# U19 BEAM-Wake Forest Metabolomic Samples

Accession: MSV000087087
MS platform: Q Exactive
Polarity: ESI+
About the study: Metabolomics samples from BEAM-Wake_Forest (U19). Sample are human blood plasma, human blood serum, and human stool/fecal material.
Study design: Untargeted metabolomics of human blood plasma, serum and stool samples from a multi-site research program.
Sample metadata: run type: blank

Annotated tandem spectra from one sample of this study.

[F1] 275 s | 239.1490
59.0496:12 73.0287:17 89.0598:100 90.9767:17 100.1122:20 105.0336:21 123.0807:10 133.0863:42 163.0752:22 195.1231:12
C10H23O6+; most likely C10H22O6 as [M+H]+. No structure assigned.
Ranked candidates for C10H22O6 [M+H]+: pentaethylene glycol, OCCOCCOCCOCCOCCO, p=0.30; none of these, p=0.70
Fragment ions: m/z 59.0496 C3H7O+ loss of C7H16O5; m/z 73.0287 C3H5O2+ loss of C7H18O4; m/z 89.0598 C4H9O2+ loss of C6H14O4; m/z 105.0336 C7H5O+ loss of C3H18O5; m/z 123.0807 C8H11O+ loss of C2H12O5; m/z 133.0863 C6H13O3+ loss of C4H10O3; m/z 195.1231 C8H19O5+ loss of C2H4O

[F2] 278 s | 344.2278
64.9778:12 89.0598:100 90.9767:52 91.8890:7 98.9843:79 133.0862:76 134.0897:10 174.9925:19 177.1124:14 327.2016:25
Best structure, with high confidence: heptaethylene glycol, OCCOCCOCCOCCOCCOCCOCCO (C14H30O8, [M+NH4]+).
Ranked candidates for C14H30O8 [M+NH4]+: heptaethylene glycol, OCCOCCOCCOCCOCCOCCOCCO, p=0.95; none of these, p=0.05
Fragment ions: m/z 89.0598 C4H9O2+ (*CCOCCO); m/z 133.0862 C6H13O3+ (*CCOCCOCCO); m/z 177.1124 C8H17O4+ (*CCOCCOCCOCCO); m/z 327.2016 C14H31O8+ loss of NH3

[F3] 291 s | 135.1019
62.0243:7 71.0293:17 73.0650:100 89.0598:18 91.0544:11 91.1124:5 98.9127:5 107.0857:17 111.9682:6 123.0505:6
C6H15O3+; most likely C6H14O3 as [M+H]+. No structure assigned. Likely class: Organooxygen compounds.
Ranked candidates for C6H14O3 [M+H]+: 2-(2-Ethoxyethoxy)ethanol, CCOCCOCCO, p=0.39; none of these, p=0.61
Fragment ions: m/z 73.0650 C4H9O+ loss of C2H6O2; m/z 89.0598 C4H9O2+ loss of C2H6O
